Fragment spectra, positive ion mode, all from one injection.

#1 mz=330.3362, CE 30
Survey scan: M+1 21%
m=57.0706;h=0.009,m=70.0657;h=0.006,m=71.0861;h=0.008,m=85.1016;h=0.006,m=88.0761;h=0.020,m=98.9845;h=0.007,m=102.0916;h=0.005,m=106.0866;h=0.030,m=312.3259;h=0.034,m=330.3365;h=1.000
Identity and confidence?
Composition C20H44NO2+; not identified further. Elutes at 13.4 min.
Assigned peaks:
- 57.0706 = C4H9+
- 71.0861 = C5H11+
- 85.1016 = C6H13+
- 312.3259 = C20H42NO+ (loss of H2O)
- 330.3365 = precursor

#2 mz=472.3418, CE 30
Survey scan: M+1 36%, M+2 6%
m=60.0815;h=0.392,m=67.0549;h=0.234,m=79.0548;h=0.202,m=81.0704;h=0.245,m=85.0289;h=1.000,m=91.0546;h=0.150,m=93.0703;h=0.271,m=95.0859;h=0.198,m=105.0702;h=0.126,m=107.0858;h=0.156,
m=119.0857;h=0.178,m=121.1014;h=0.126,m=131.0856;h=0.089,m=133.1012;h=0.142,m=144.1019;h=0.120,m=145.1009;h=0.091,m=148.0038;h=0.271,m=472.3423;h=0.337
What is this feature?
Composition C29H46NO4+; not identified further. Elutes at 13.4 min.
Assigned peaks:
- 60.0815 = C3H10N+
- 67.0549 = C5H7+
- 79.0548 = C6H7+
- 81.0704 = C6H9+
- 85.0289 = C4H5O2+
- 91.0546 = C7H7+
- 93.0703 = C7H9+
- 95.0859 = C7H11+
- 105.0702 = C8H9+
- 107.0858 = C8H11+
- 119.0857 = C9H11+
- 121.1014 = C9H13+
- 131.0856 = C10H11+
- 133.1012 = C10H13+
- 144.1019 = C7H14NO2+
- 145.1009 = C11H13+
- 472.3423 = precursor

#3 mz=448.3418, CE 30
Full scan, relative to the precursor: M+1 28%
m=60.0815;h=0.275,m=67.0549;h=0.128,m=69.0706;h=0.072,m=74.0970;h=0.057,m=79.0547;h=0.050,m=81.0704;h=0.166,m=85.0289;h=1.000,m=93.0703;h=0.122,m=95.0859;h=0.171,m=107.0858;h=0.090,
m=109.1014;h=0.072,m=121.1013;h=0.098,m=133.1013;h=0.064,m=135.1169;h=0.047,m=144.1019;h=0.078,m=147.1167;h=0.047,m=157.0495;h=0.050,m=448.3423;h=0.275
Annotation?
Lipid CAR 20:4 (C27H45NO4, [M+H]+), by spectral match. Elutes at 13.4 min.
Assigned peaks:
- 60.0815 = C3H10N+
- 67.0549 = C5H7+
- 69.0706 = C5H9+
- 79.0547 = C6H7+
- 81.0704 = C6H9+
- 85.0289 = C4H5O2+
- 93.0703 = C7H9+
- 95.0859 = C7H11+
- 107.0858 = C8H11+
- 109.1014 = C8H13+
- 121.1013 = C9H13+
- 133.1013 = C10H13+
- 135.1169 = C10H15+
- 144.1019 = C7H14NO2+
- 147.1167 = C11H15+
- 157.0495 = C7H9O4+
- 448.3423 = precursor

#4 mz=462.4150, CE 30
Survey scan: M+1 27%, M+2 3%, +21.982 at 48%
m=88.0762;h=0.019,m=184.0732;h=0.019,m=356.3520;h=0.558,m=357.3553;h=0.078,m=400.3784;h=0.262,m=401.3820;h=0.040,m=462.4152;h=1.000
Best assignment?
Best ion formula, uncertain: C26H56NO5+. Elutes at 13.4 min.
Assigned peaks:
- 356.3520 = C22H46NO2+
- 400.3784 = C24H50NO3+ (loss of C2H6O2)
- 462.4152 = precursor

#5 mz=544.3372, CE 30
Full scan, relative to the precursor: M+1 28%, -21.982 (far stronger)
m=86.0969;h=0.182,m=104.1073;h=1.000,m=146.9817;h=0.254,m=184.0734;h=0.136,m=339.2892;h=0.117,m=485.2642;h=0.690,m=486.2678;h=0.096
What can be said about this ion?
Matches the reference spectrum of LPC 18:1: C26H52NO7P, ion [M+Na]+. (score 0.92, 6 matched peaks). Elutes at 13.4 min.
Assigned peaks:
- 86.0969 = C5H12N+
- 104.1073 = C5H14NO+
- 146.9817 = C2H5NaO4P+
- 339.2892 = C21H39O3+
- 485.2642 = C23H43NaO7P+ (loss of C3H9N)

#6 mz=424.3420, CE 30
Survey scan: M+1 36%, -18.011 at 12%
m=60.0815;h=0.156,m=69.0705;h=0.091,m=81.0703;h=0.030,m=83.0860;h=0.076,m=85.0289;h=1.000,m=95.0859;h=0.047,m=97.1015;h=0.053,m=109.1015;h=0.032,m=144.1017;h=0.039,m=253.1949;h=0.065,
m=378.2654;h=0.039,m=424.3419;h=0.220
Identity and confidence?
Composition C25H46NO4+; not identified further. Elutes at 13.4 min.
Assigned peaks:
- 60.0815 = C3H10N+
- 69.0705 = C5H9+
- 83.0860 = C6H11+
- 85.0289 = C4H5O2+
- 95.0859 = C7H11+
- 97.1015 = C7H13+
- 424.3419 = precursor

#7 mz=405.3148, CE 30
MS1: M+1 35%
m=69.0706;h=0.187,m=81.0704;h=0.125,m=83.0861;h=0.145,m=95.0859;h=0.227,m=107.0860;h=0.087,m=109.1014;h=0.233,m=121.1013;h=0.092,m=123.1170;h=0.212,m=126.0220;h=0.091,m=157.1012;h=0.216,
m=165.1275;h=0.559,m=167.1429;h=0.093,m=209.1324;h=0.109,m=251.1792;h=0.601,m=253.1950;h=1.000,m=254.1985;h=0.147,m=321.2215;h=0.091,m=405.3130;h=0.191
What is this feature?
Best ion formula, uncertain: C29H41O+. Elutes at 13.5 min.
Assigned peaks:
- 69.0706 = C5H9+
- 81.0704 = C6H9+
- 83.0861 = C6H11+
- 95.0859 = C7H11+
- 107.0860 = C8H11+
- 109.1014 = C8H13+
- 121.1013 = C9H13+
- 123.1170 = C9H15+
- 157.1012 = C12H13+
- 165.1275 = C11H17O+
- 167.1429 = C11H19O+
- 209.1324 = C16H17+
- 251.1792 = C19H23+
- 253.1950 = C19H25+
- 321.2215 = C23H29O+ (loss of C6H12)
- 405.3130 = precursor

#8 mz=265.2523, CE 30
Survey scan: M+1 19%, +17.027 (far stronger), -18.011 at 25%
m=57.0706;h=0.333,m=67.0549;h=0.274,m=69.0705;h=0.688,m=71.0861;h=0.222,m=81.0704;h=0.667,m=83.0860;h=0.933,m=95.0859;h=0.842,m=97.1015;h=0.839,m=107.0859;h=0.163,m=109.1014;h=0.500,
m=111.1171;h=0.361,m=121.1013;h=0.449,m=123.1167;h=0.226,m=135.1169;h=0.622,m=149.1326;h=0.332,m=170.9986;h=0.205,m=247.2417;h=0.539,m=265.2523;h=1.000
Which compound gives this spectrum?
Composition C18H33O+; not identified further. Elutes at 13.5 min.
Assigned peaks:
- 57.0706 = C4H9+
- 67.0549 = C5H7+
- 69.0705 = C5H9+
- 71.0861 = C5H11+
- 81.0704 = C6H9+
- 83.0860 = C6H11+
- 95.0859 = C7H11+
- 97.1015 = C7H13+
- 107.0859 = C8H11+
- 109.1014 = C8H13+
- 111.1171 = C8H15+
- 121.1013 = C9H13+
- 123.1167 = C9H15+
- 135.1169 = C10H15+
- 149.1326 = C11H17+
- 247.2417 = C18H31+ (loss of H2O)
- 265.2523 = precursor

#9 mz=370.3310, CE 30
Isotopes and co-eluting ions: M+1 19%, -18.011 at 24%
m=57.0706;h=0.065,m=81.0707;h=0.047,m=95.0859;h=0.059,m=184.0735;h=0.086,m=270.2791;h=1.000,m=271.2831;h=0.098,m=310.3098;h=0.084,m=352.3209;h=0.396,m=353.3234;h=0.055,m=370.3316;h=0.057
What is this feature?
Likely formula C22H43NO3 ([M+H]+, ion C22H44NO3+). Elutes at 13.5 min.
Assigned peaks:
- 57.0706 = C4H9+
- 81.0707 = C6H9+
- 95.0859 = C7H11+
- 270.2791 = C17H36NO+
- 352.3209 = C22H42NO2+ (loss of H2O)
- 370.3316 = precursor

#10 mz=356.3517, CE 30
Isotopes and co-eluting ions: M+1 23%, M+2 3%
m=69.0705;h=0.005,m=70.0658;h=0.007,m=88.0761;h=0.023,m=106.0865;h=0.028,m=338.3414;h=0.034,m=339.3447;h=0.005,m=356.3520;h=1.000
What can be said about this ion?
Composition C22H46NO2+; not identified further. Elutes at 13.5 min.
Assigned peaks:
- 69.0705 = C5H9+
- 70.0658 = C4H8N+
- 88.0761 = C4H10NO+
- 106.0865 = C4H12NO2+
- 338.3414 = C22H44NO+ (loss of H2O)
- 356.3520 = precursor
Candidates, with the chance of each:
- n-oleyldiethanolamine, CCCCCCCCC=CCCCCCCCCN(CCO)CCO as [M+H]+ 0.41
- 16-cyclohexylhexadecanoic acid, O=C(O)CCCCCCCCCCCCCCCC1CCCCC1 as [M+NH4]+ 0.19
- not listed 0.40

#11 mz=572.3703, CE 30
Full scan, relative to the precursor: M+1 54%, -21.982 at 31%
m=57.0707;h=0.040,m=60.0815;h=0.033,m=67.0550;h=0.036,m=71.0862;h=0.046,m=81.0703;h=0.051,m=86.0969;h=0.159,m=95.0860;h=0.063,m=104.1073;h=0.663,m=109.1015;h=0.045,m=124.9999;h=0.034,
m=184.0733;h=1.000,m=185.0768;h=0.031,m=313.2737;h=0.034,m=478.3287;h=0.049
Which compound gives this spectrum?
lysophosphatidylcholine; LPC 22:4; C30H54NO7P; [M+H]+. Elutes at 13.5 min.
Assigned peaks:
- 57.0707 = C4H9+
- 71.0862 = C5H11+
- 81.0703 = C6H9+
- 86.0969 = C5H12N+
- 95.0860 = C7H11+
- 104.1073 = C5H14NO+
- 109.1015 = C8H13+
- 184.0733 = C5H15NO4P+
- 478.3287 = C24H49NO6P+ (loss of C6H6O)

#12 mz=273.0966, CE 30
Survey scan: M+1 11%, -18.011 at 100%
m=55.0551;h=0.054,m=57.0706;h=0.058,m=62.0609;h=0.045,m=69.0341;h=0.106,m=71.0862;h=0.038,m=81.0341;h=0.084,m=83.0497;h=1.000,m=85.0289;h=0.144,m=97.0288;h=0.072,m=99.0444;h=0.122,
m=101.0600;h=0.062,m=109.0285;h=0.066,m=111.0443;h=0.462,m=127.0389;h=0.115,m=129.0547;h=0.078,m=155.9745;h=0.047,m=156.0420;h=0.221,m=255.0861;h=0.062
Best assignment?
Composition C12H17O7+; not identified further. Elutes at 13.5 min.
Assigned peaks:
- 55.0551 = C4H7+
- 57.0706 = C4H9+
- 69.0341 = C4H5O+
- 81.0341 = C5H5O+
- 83.0497 = C5H7O+
- 85.0289 = C4H5O2+
- 97.0288 = C5H5O2+
- 99.0444 = C5H7O2+
- 101.0600 = C5H9O2+
- 109.0285 = C6H5O2+
- 111.0443 = C6H7O2+
- 127.0389 = C6H7O3+
- 129.0547 = C6H9O3+
- 156.0420 = C7H8O4+•
- 255.0861 = C12H15O6+ (loss of H2O)

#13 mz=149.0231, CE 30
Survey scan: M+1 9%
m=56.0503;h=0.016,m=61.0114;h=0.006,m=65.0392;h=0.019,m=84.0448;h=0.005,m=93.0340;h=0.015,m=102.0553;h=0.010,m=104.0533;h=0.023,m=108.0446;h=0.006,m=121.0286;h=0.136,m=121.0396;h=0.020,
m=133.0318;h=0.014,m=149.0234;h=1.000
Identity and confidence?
Composition C8H5O3+; not identified further. May be an in-source fragment. Elutes at 13.5 min.
Assigned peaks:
- 65.0392 = C5H5+ (loss of C3O3)
- 93.0340 = C6H5O+ (loss of C2O2)
- 121.0286 = C7H5O2+ (loss of CO)
- 149.0234 = precursor

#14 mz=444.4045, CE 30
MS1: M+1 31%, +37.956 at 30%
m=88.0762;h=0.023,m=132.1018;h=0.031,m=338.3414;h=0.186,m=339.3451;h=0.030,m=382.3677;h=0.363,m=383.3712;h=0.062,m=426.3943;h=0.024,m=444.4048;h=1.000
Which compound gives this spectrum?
Composition C26H54NO4+; not identified further. Elutes at 13.6 min.
Assigned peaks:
- 88.0762 = C4H10NO+
- 132.1018 = C6H14NO2+
- 338.3414 = C22H44NO+
- 382.3677 = C24H48NO2+ (loss of C2H6O2)
- 426.3943 = C26H52NO3+ (loss of H2O)
- 444.4048 = precursor
Candidates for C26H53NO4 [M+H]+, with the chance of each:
- CCCCCCCCC=CCCCCCCCCN(CCOCCO)CCOCCO 0.17
- not listed 0.83

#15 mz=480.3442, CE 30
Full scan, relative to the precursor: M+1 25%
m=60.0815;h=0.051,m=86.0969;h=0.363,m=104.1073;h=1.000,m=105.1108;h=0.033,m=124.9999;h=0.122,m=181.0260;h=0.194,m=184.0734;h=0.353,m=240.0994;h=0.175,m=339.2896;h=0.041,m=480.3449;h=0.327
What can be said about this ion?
Likely formula C24H50NO6P ([M+H]+, ion C24H51NO6P+). Elutes at 13.6 min.
Assigned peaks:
- 60.0815 = C3H10N+
- 86.0969 = C5H12N+
- 104.1073 = C5H14NO+
- 124.9999 = C2H6O4P+
- 181.0260 = C5H10O5P+
- 184.0734 = C5H15NO4P+
- 240.0994 = C8H19NO5P+
- 339.2896 = C21H39O3+
- 480.3449 = precursor

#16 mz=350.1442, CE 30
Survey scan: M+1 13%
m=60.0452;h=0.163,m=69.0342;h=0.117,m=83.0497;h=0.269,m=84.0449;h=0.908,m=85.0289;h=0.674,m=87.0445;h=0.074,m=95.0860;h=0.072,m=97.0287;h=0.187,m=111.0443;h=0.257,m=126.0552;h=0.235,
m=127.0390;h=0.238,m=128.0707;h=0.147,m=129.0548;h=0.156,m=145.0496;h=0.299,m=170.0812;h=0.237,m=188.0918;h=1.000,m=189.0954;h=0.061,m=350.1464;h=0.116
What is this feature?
Composition C14H24NO9+; not identified further. Elutes at 13.6 min.
Assigned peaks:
- 60.0452 = C2H6NO+
- 69.0342 = C4H5O+
- 83.0497 = C5H7O+
- 84.0449 = C4H6NO+
- 85.0289 = C4H5O2+
- 87.0445 = C4H7O2+
- 95.0860 = C7H11+
- 97.0287 = C5H5O2+
- 111.0443 = C6H7O2+
- 126.0552 = C6H8NO2+
- 127.0390 = C6H7O3+
- 128.0707 = C6H10NO2+
- 129.0548 = C6H9O3+
- 145.0496 = C6H9O4+
- 170.0812 = C8H12NO3+
- 188.0918 = C8H14NO4+
- 350.1464 = precursor

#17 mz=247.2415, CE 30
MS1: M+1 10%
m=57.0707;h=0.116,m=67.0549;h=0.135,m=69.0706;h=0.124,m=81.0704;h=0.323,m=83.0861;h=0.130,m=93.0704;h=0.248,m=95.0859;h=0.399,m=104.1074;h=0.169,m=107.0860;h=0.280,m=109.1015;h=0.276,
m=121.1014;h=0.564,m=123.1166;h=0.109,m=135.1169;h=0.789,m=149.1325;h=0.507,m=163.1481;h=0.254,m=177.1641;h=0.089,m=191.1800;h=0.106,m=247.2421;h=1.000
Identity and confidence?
Composition C18H31+; not identified further. Elutes at 13.6 min.
Assigned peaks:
- 57.0707 = C4H9+
- 67.0549 = C5H7+
- 69.0706 = C5H9+
- 81.0704 = C6H9+
- 83.0861 = C6H11+
- 93.0704 = C7H9+
- 95.0859 = C7H11+
- 107.0860 = C8H11+
- 109.1015 = C8H13+
- 121.1014 = C9H13+
- 123.1166 = C9H15+
- 135.1169 = C10H15+
- 149.1325 = C11H17+ (loss of C7H14)
- 163.1481 = C12H19+ (loss of C6H12)
- 177.1641 = C13H21+ (loss of C5H10)
- 191.1800 = C14H23+ (loss of C4H8)
- 247.2421 = precursor

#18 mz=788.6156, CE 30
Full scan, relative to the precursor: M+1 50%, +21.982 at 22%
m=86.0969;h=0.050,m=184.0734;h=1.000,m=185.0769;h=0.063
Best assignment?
Lipid: PC 36:1 (C44H86NO8P, [M+H]+). Elutes at 13.6 min.
Assigned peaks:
- 86.0969 = C5H12N+
- 184.0734 = C5H15NO4P+

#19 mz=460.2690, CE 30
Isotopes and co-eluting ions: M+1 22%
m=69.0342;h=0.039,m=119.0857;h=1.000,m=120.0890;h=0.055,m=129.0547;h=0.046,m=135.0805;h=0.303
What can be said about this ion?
Precursor ion composition C26H38NO6+; no structure assigned. Elutes at 13.6 min.
Assigned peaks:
- 119.0857 = C9H11+
- 129.0547 = C6H9O3+
- 135.0805 = C9H11O+

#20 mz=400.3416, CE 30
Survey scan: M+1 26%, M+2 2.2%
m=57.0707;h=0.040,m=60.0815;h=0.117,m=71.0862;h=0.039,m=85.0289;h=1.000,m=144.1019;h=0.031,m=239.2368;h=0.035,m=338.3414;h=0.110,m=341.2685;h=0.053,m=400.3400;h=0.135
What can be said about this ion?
Composition C23H46NO4+; not identified further. Elutes at 13.6 min.
Assigned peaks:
- 57.0707 = C4H9+
- 60.0815 = C3H10N+
- 85.0289 = C4H5O2+
- 338.3414 = C22H44NO+ (loss of CH2O3)
- 341.2685 = C20H37O4+ (loss of C3H9N)
- 400.3400 = precursor

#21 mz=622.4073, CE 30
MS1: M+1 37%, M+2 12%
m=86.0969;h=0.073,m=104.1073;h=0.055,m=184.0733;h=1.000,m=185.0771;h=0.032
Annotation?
Likely formula C31H61NO9P ([M]+, ion C31H61NO9P+). Elutes at 13.7 min.
Assigned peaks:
- 86.0969 = C5H12N+
- 104.1073 = C5H14NO+
- 184.0733 = C5H15NO4P+

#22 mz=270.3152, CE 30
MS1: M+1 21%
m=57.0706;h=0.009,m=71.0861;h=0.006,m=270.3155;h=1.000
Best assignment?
Composition C18H40N+; not identified further. Elutes at 13.7 min.
Assigned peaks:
- 57.0706 = C4H9+
- 71.0861 = C5H11+
- 270.3155 = precursor

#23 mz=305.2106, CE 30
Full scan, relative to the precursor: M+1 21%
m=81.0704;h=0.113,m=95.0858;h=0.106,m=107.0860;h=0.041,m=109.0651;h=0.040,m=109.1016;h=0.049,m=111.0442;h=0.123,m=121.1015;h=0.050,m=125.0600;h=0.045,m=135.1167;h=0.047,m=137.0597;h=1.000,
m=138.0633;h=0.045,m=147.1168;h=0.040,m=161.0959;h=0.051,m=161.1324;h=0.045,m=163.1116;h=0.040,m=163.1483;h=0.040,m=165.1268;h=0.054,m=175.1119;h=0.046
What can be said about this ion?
Composition C19H29O3+; not identified further. Elutes at 13.7 min.
Assigned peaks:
- 81.0704 = C6H9+
- 95.0858 = C7H11+
- 107.0860 = C8H11+
- 109.0651 = C7H9O+
- 109.1016 = C8H13+
- 111.0442 = C6H7O2+
- 121.1015 = C9H13+
- 125.0600 = C7H9O2+
- 135.1167 = C10H15+
- 137.0597 = C8H9O2+
- 147.1168 = C11H15+
- 161.0959 = C11H13O+
- 161.1324 = C12H17+
- 165.1268 = C11H17O+
- 175.1119 = C12H15O+

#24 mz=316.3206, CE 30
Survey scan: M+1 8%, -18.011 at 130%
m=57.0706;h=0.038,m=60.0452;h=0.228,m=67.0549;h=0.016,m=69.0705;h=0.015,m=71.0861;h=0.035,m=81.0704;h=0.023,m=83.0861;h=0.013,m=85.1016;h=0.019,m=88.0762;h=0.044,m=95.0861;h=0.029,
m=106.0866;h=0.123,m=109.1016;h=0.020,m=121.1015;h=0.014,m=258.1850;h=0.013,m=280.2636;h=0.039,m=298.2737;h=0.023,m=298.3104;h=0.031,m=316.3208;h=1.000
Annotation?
Composition C19H42NO2+; not identified further. Elutes at 13.7 min.
Assigned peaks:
- 57.0706 = C4H9+
- 60.0452 = C2H6NO+
- 67.0549 = C5H7+
- 69.0705 = C5H9+
- 71.0861 = C5H11+
- 81.0704 = C6H9+
- 83.0861 = C6H11+
- 85.1016 = C6H13+
- 88.0762 = C4H10NO+
- 95.0861 = C7H11+
- 106.0866 = C4H12NO2+
- 109.1016 = C8H13+
- 121.1015 = C9H13+
- 298.3104 = C19H40NO+ (loss of H2O)
- 316.3208 = precursor
Candidates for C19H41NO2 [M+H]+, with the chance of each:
- 2-[2-hydroxyethyl(pentadecyl)amino]ethanol, CCCCCCCCCCCCCCCN(CCO)CCO 0.45
- not listed 0.55

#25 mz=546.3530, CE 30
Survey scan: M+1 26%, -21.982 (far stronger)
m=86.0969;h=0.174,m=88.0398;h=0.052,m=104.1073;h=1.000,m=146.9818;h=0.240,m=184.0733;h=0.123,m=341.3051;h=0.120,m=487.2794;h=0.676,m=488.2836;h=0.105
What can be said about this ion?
LPC 18:0, C26H54NO7P, [M+Na]+ (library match). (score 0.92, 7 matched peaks). Elutes at 13.7 min.
Assigned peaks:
- 86.0969 = C5H12N+
- 104.1073 = C5H14NO+
- 146.9818 = C2H5NaO4P+
- 341.3051 = C21H41O3+
- 487.2794 = C23H45NaO7P+ (loss of C3H9N)

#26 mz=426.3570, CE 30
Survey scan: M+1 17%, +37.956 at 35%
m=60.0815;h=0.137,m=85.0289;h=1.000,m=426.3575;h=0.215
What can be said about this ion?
Composition C25H48NO4+; not identified further. Elutes at 13.7 min.
Assigned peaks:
- 60.0815 = C3H10N+
- 85.0289 = C4H5O2+
- 426.3575 = precursor

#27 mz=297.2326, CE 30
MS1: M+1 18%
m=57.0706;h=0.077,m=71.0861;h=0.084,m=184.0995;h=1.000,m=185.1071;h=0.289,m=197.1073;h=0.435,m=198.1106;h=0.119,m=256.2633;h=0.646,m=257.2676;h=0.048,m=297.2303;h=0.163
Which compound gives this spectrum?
Likely formula C20H28N2 ([M+H]+, ion C20H29N2+). Elutes at 13.7 min.
Assigned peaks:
- 57.0706 = C4H9+
- 71.0861 = C5H11+
- 184.0995 = C12H12N2+•
- 185.1071 = C12H13N2+
- 197.1073 = C13H13N2+
- 297.2303 = precursor

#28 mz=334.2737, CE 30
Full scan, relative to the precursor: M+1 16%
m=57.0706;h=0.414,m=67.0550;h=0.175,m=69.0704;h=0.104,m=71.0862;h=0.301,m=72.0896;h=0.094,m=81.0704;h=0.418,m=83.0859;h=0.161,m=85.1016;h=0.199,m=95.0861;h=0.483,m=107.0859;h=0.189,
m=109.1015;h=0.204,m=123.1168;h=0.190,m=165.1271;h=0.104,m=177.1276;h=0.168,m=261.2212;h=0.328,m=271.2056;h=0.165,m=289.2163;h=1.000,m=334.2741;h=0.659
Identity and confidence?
Likely formula C21H32O2 ([M+NH4]+, ion C21H36NO2+). Elutes at 13.8 min.
Assigned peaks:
- 57.0706 = C4H9+
- 67.0550 = C5H7+
- 69.0704 = C5H9+
- 71.0862 = C5H11+
- 81.0704 = C6H9+
- 83.0859 = C6H11+
- 85.1016 = C6H13+
- 95.0861 = C7H11+
- 107.0859 = C8H11+
- 109.1015 = C8H13+
- 123.1168 = C9H15+
- 165.1271 = C11H17O+
- 177.1276 = C12H17O+
- 261.2212 = C18H29O+ (loss of C3H7NO)
- 271.2056 = C19H27O+ (loss of C2H9NO)
- 289.2163 = C19H29O2+ (loss of C2H7N)
- 334.2741 = precursor

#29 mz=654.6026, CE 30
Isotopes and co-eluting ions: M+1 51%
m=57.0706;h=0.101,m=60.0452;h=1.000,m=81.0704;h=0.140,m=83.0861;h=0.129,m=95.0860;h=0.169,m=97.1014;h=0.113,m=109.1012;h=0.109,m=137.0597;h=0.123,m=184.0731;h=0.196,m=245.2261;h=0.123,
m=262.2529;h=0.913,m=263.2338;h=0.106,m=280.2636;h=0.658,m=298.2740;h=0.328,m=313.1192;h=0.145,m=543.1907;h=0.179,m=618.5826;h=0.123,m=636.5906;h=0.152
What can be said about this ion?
Likely formula C40H79NO5 ([M+H]+, ion C40H80NO5+). Class: Sphingolipids. Elutes at 13.8 min.
Assigned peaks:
- 57.0706 = C4H9+
- 60.0452 = C2H6NO+
- 81.0704 = C6H9+
- 83.0861 = C6H11+
- 95.0860 = C7H11+
- 97.1014 = C7H13+
- 109.1012 = C8H13+
- 137.0597 = C8H9O2+
- 184.0731 = C9H12O4+•
- 245.2261 = C18H29+
- 262.2529 = C18H32N+
- 280.2636 = C18H34NO+
- 298.2740 = C18H36NO2+
- 618.5826 = C40H76NO3+ (loss of 2 H2O)

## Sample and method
Sample origin: Mus musculus
Acquired on: Thermo Q Exactive Orbitrap
Method: positive mode
Strain: C57BL/6
Material: kidney
Treatment: sham surgery
Time: day 21 after surgery
Dataset: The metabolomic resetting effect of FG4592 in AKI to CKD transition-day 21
